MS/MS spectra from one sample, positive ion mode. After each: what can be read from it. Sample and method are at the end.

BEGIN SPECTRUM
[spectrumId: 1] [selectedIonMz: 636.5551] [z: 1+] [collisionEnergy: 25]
81.070 = 12 C6H9+
83.086 = 4
85.102 = 2
95.086 = 18 C7H11+
97.101 = 6 C7H13+
107.085 = 3
109.102 = 10 C8H13+
111.117 = 3
119.085 = 2
121.101 = 9 C9H13+
123.117 = 5 C9H15+
133.101 = 3
135.117 = 6 C10H15+
137.132 = 4
149.133 = 4
163.148 = 3
245.226 = 6 C18H29+
247.241 = 3
263.236 = 7 C18H31O+
264.268 = 7 C18H34N+
265.251 = 8
301.227 = 7
337.273 = 87 C21H37O3+
338.275 = 7
339.288 = 100
601.406 = 3
601.518 = 85 C39H69O4+
619.528 = 3
END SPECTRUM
DG 18:1_18:2, C39H70O5, [M+NH4]+; diacylglycerol by its class-specific fragments. Retention 1122 s.

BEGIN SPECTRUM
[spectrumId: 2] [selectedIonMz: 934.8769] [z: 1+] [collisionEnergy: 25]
85.102 = 3
88.112 = 5
95.086 = 3
102.128 = 100
103.132 = 2
577.520 = 3
605.550 = 8 C39H73O4+
607.565 = 6 C39H75O4+
633.581 = 15 C41H77O4+
635.597 = 10 C41H79O4+
661.612 = 5 C43H81O4+
END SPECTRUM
Ion formula C59H116NO6+; adduct and structure open. Estimated probability 0.98. Retention 1121 s.

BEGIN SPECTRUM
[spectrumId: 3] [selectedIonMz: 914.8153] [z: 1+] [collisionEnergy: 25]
81.070 = 18 C6H9+
83.086 = 17 C6H11+
88.112 = 30
93.070 = 10 C7H9+
95.086 = 37 C7H11+
97.102 = 14 C7H13+
102.128 = 9
107.085 = 11 C8H11+
109.101 = 18 C8H13+
111.116 = 10 C8H15+
121.101 = 14 C9H13+
123.117 = 15 C9H15+
149.132 = 10 C11H17+
163.147 = 10
168.066 = 8 C8H10NO3+
245.226 = 11 C18H29+
263.232 = 10
277.215 = 13
279.232 = 10 C18H31O2+
301.230 = 27
339.287 = 9
593.545 = 10
599.500 = 28
601.518 = 98 C39H69O4+
603.532 = 11
615.532 = 69
617.550 = 100 C40H73O4+
856.727 = 9
END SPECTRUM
Ion formula C58H108NO6+; adduct and structure open. Likely class: Glycerolipids. Estimated probability 1.00. Retention 1127 s.

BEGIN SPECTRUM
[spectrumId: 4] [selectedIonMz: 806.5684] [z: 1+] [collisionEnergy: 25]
86.097 = 5 C5H12N+
184.073 = 100 C5H15NO4P+
806.566 = 5 C46H81NO8P+ precursor
END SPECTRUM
[M+H]+ of PC 38:6, C46H80NO8P. Estimated probability 0.96. Retention 1124 s.

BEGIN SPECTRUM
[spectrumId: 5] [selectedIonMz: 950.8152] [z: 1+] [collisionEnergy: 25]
81.070 = 9 C6H9+
83.086 = 5 C6H11+
88.112 = 100
89.116 = 16
91.054 = 3
93.070 = 4
95.086 = 10 C7H11+
97.101 = 4
102.128 = 6
105.070 = 3
107.086 = 3
109.101 = 6 C8H13+
121.101 = 7 C9H13+
123.117 = 4
131.085 = 3
133.101 = 3
135.117 = 5 C10H15+
265.252 = 4
339.287 = 3
601.518 = 10 C39H69O4+
602.518 = 3
603.532 = 11
604.543 = 4
605.549 = 11 C39H73O4+
629.546 = 3
649.513 = 4
651.533 = 16 C43H71O4+
653.547 = 9
END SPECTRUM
Ion formula C61H108NO6+; adduct and structure open. Likely class: Glycerolipids. Estimated probability 0.98. Retention 1126 s.

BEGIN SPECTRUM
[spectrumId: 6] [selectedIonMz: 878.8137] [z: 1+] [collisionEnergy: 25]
81.070 = 11 C6H9+
83.086 = 9 C6H11+
85.102 = 7 C6H13+
95.086 = 17 C7H11+
97.101 = 9 C7H13+
109.101 = 11 C8H13+
111.117 = 4
121.101 = 3
123.117 = 6 C9H15+
135.116 = 3
137.132 = 3
149.132 = 2
239.236 = 8 C16H31O+
247.242 = 2
265.252 = 7
267.267 = 4
576.506 = 4
577.517 = 95
579.533 = 100 C37H71O4+
580.536 = 4
581.539 = 4
604.538 = 3
605.549 = 66 C39H73O4+
END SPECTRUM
Lipid: TG 52:1 (C55H104O6, [M+NH4]+). Retention 1126 s.

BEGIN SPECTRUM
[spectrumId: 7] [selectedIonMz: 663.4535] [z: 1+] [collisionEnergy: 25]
341.304 = 3
342.307 = 2
383.138 = 2
439.202 = 20 C26H32O4P+
495.265 = 100 C30H40O4P+
551.327 = 70 C34H48O4P+
607.390 = 40 C38H56O4P+
663.453 = 10 C42H64O4P+ precursor
END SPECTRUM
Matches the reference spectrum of Tris(2,4-di-tert-butylphenyl)phosphate. Formula C42H63O4P, ion [M+H]+, structure CC(C)(C)c1ccc(OP(=O)(Oc2ccc(C(C)(C)C)cc2C(C)(C)C)Oc2ccc(C(C)(C)C)cc2C(C)(C)C)c(C(C)(C)C)c1. Belongs to Organic acids and derivatives > Organic phosphoric acids and derivatives. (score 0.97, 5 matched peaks). Retention 1122 s.

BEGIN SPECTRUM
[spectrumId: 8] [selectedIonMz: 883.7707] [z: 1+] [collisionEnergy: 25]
81.070 = 1 C6H9+
83.086 = 1 C6H11+
95.086 = 2 C7H11+
97.101 = 1 C7H13+
109.101 = 1 C8H13+
123.117 = 1 C9H15+
220.931 = 1
220.958 = 1
239.237 = 1 C16H31O+
577.517 = 4
579.533 = 5 C35H72NaO4+
580.533 = 1
581.538 = 2
582.541 = 2
583.548 = 1 C40H71O2+
599.500 = 7 C37H68NaO4+
601.516 = 6 C37H70NaO4+
605.549 = 2
609.570 = 1
610.573 = 1
627.531 = 3 C39H72NaO4+
883.769 = 100 C55H104NaO6+ precursor
END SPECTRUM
Ion C55H104NaO6+, likely [M+Na]+ of C55H104O6; structure open. Likely class: Glycerolipids. Estimated probability 0.98. Retention 1125 s.

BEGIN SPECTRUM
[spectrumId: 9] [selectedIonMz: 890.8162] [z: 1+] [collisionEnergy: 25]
81.070 = 21 C6H9+
83.086 = 14 C6H11+
85.102 = 10 C6H13+
88.112 = 6 C5H14N+
93.070 = 5 C7H9+
95.086 = 23 C7H11+
97.101 = 12 C7H13+
109.101 = 20 C8H13+
111.117 = 5 C8H15+
121.101 = 6 C9H13+
123.117 = 9 C9H15+
135.117 = 7 C10H15+
137.132 = 5 C10H17+
149.132 = 5 C11H17+
239.236 = 5
253.252 = 4 C17H33O+
263.237 = 6 C18H31O+
265.253 = 5 C18H33O+
279.232 = 5 C18H31O2+
575.501 = 37
577.516 = 19
579.528 = 7
589.518 = 62 C38H69O4+
591.533 = 38 C38H71O4+
592.532 = 4 C37H70NO4+
593.549 = 100 C38H73O4+
603.534 = 55 C39H71O4+
617.548 = 39
END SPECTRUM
[M+NH4]+ of TG 53:2, C56H104O6 (rule-based lipid annotation). Retention 1125 s.

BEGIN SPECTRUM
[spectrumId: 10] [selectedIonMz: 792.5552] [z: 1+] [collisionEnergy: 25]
79.054 = 3
81.070 = 5 C6H9+
83.086 = 4
85.101 = 3
91.054 = 4
93.070 = 3
95.086 = 8 C7H11+
97.101 = 3
102.127 = 2
105.070 = 3
107.086 = 2
109.101 = 5 C8H13+
119.086 = 3
121.101 = 2
123.117 = 3
131.085 = 4 C10H11+
135.116 = 3
145.101 = 2
184.073 = 3
341.303 = 4
493.391 = 4
495.439 = 5
519.444 = 7
575.498 = 5
651.533 = 100
END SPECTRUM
Level 3: PE 40:6 | C45H78NO8P | [M+H]+. Retention 1125 s.

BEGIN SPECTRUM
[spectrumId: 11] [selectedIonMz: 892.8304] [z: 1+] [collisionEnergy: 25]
81.070 = 16 C6H9+
83.086 = 12 C6H11+
85.102 = 11 C6H13+
88.112 = 7 C5H14N+
95.086 = 23 C7H11+
97.101 = 13 C7H13+
109.101 = 15 C8H13+
111.117 = 5 C8H15+
121.101 = 5 C9H13+
123.117 = 9 C9H15+
135.116 = 6 C10H15+
137.131 = 7
239.236 = 5
253.251 = 4
265.251 = 8
267.268 = 4 C18H35O+
547.468 = 6
577.517 = 38
579.533 = 36 C37H71O4+
590.516 = 4
591.534 = 91 C38H71O4+
593.550 = 100 C38H73O4+
594.553 = 8
595.466 = 3
595.564 = 6
604.535 = 3
605.549 = 48 C39H73O4+
619.565 = 38 C40H75O4+
END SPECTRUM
triacylglycerol; TG 53:1; C56H106O6; [M+NH4]+. Retention 1122 s.

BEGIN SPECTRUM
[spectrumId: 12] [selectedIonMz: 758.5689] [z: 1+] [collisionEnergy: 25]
86.097 = 4
184.073 = 100 C5H15NO4P+
758.569 = 5 C42H81NO8P+ precursor
END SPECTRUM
[M+H]+ of PC 34:2, C42H80NO8P. Estimated probability 0.99. Retention 1123 s.

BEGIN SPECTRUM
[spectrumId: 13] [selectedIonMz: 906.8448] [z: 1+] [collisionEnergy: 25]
81.070 = 9 C6H9+
83.086 = 7 C6H11+
85.102 = 6 C6H13+
95.086 = 14 C7H11+
97.101 = 9 C7H13+
109.101 = 8 C8H13+
111.117 = 4
121.101 = 2
123.117 = 5 C9H15+
135.116 = 3
137.132 = 3
265.251 = 5
267.267 = 5
341.303 = 2
577.517 = 19
579.534 = 16 C37H71O4+
604.538 = 5
605.549 = 100 C39H73O4+
607.565 = 69 C39H75O4+
608.567 = 3
609.573 = 4
633.579 = 24
END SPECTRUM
[M+NH4]+ of TG 54:1, C57H108O6 (rule-based lipid annotation). Sum composition; the individual chains are not resolved. Retention 1121 s.

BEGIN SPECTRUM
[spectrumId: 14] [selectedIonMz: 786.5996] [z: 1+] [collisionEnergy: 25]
86.097 = 4 C5H12N+
125.000 = 2
184.073 = 100 C5H15NO4P+
645.486 = 3
786.605 = 5 C44H85NO8P+ precursor
END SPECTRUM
[M+H]+ of PC 36:2, C44H84NO8P (rule-based lipid annotation). Sum composition; the individual chains are not resolved. Retention 1124 s.

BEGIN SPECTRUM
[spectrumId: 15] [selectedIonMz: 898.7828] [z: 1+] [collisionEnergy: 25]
79.055 = 4 C6H7+
81.070 = 19 C6H9+
83.086 = 7 C6H11+
93.070 = 5 C7H9+
95.086 = 20 C7H11+
97.101 = 6 C7H13+
107.086 = 4 C8H11+
109.101 = 12 C8H13+
121.101 = 9 C9H13+
123.117 = 8 C9H15+
133.101 = 4
135.117 = 8 C10H15+
137.132 = 4 C10H17+
149.132 = 5 C11H17+
161.132 = 3
163.148 = 4
175.148 = 3
245.226 = 4 C18H29+
263.236 = 10 C18H31O+
265.252 = 6 C18H33O+
337.272 = 4
339.288 = 5
577.517 = 6
599.502 = 56 C39H67O4+
600.507 = 4
601.517 = 100 C39H69O4+
603.533 = 3
881.758 = 4
END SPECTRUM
Lipid: TG 54:5 (C57H100O6, [M+NH4]+). Retention 1122 s.

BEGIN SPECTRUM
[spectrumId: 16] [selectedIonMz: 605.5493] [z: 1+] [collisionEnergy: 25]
79.055 = 1 C6H7+
81.070 = 13 C6H9+
83.086 = 12 C6H11+
85.102 = 8 C6H13+
93.070 = 2 C7H9+
95.086 = 18 C7H11+
97.101 = 11 C7H13+
107.086 = 2 C8H11+
109.101 = 11 C8H13+
111.117 = 6 C8H15+
121.101 = 6 C9H13+
123.116 = 5 C9H15+
125.132 = 2 C9H17+
135.117 = 6 C10H15+
137.133 = 3 C10H17+
139.111 = 1
149.132 = 2
151.148 = 2 C11H19+
163.147 = 1 C12H19+
165.163 = 2 C12H21+
247.242 = 3 C18H31+
264.268 = 2
265.249 = 7
267.267 = 4
301.208 = 1
301.248 = 1
341.305 = 1 C21H41O3+
605.548 = 100 C39H73O4+ precursor
END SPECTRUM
Ion formula C39H73O4+; adduct and structure open. Likely class: Glycerolipids. Estimated probability 1.00. Retention 1124 s.

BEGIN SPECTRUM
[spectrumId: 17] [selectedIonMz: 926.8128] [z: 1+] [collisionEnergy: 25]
81.070 = 43 C6H9+
83.086 = 24 C6H11+
85.102 = 16 C6H13+
93.070 = 16 C7H9+
95.086 = 52 C7H11+
97.101 = 18 C7H13+
107.086 = 14 C8H11+
109.101 = 33 C8H13+
119.086 = 13 C9H11+
121.101 = 23 C9H13+
123.117 = 19 C9H15+
133.101 = 15 C10H13+
135.117 = 19 C10H15+
137.133 = 12 C10H17+
149.132 = 12 C11H17+
203.179 = 17 C15H23+
339.290 = 14 C21H39O3+
341.303 = 16
577.515 = 26
579.533 = 68 C37H71O4+
599.503 = 49 C39H67O4+
601.517 = 33 C39H69O4+
603.534 = 32 C39H71O4+
605.547 = 39
625.516 = 47
627.533 = 69 C41H71O4+
629.550 = 100 C41H73O4+
653.547 = 50
END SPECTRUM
Ion C59H108NO6+, likely [M+NH4]+ of C59H104O6; structure open. Likely class: Glycerolipids. Estimated probability 0.98. Retention 1121 s.

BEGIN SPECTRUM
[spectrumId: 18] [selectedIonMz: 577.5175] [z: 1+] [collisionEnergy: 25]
79.054 = 1 C6H7+
81.070 = 14 C6H9+
83.086 = 13 C6H11+
85.102 = 8 C6H13+
93.070 = 2 C7H9+
95.086 = 19 C7H11+
97.101 = 9 C7H13+
99.117 = 1
107.086 = 2 C8H11+
109.101 = 12 C8H13+
111.080 = 1
111.117 = 4 C8H15+
121.101 = 6 C9H13+
123.117 = 6 C9H15+
125.132 = 1 C9H17+
135.117 = 6 C10H15+
137.132 = 3 C10H17+
149.132 = 3 C11H17+
151.147 = 1
153.127 = 1 C10H17O+
163.148 = 1 C12H19+
165.164 = 2 C12H21+
221.225 = 1
239.236 = 6 C16H31O+
247.241 = 3 C18H31+
265.252 = 8 C18H33O+
313.272 = 1
577.517 = 100 C37H69O4+ precursor
END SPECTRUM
Ion formula C37H69O4+; adduct and structure open. Likely class: Glycerolipids. Estimated probability 1.00. Retention 1121 s.

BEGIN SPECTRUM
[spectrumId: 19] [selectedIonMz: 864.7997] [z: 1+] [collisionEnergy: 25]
81.070 = 14 C6H9+
83.086 = 13 C6H11+
85.102 = 10 C6H13+
95.086 = 16 C7H11+
97.101 = 11 C7H13+
102.128 = 3
109.101 = 13 C8H13+
111.117 = 3
121.101 = 4
123.117 = 8 C9H15+
135.117 = 5 C10H15+
137.132 = 4 C10H17+
151.148 = 3
239.237 = 7 C16H31O+
265.252 = 5 C18H33O+
301.232 = 3
313.272 = 2
551.500 = 4
563.502 = 33 C36H67O4+
565.518 = 100 C36H69O4+
566.520 = 6
567.522 = 6
576.501 = 6
577.518 = 88 C37H69O4+
579.533 = 26 C37H71O4+
590.520 = 3
591.534 = 81 C38H71O4+
605.548 = 7 C39H73O4+
END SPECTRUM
Level 3: TG 51:1 | C54H102O6 | [M+NH4]+. Only the total of carbons and double bonds is known. Retention 1122 s.

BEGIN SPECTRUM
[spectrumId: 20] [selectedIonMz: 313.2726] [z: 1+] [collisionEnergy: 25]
81.070 = 11 C6H9+
83.086 = 9 C6H11+
85.102 = 11 C6H13+
93.070 = 2 C7H9+
95.086 = 16 C7H11+
95.944 = 2
97.102 = 8 C7H13+
102.127 = 3
109.101 = 10 C8H13+
111.117 = 5 C8H15+
113.096 = 2 C7H13O+
123.117 = 5 C9H15+
133.101 = 2 C10H13+
135.116 = 3
137.132 = 3 C10H17+
141.127 = 2 C9H17O+
151.148 = 2 C11H19+
161.132 = 3 C12H17+
207.210 = 2 C15H27+
217.194 = 5
225.221 = 4 C15H29O+
235.206 = 4 C16H27O+
239.236 = 4 C16H31O+
253.215 = 2
257.247 = 5
271.226 = 19 C16H31O3+
301.220 = 6
313.273 = 100 C19H37O3+ precursor
END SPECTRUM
Ion formula C19H37O3+; adduct and structure open. Possibly formed in the source. Estimated probability 1.00. Retention 1127 s.

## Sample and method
Organism: Mus musculus
Instrument: Thermo Q Exactive Plus Orbitrap
Method: positive mode, reversed phase C18
Treatment: 24 h fasting, no NAC
Material: liver
Genotype: wild type
This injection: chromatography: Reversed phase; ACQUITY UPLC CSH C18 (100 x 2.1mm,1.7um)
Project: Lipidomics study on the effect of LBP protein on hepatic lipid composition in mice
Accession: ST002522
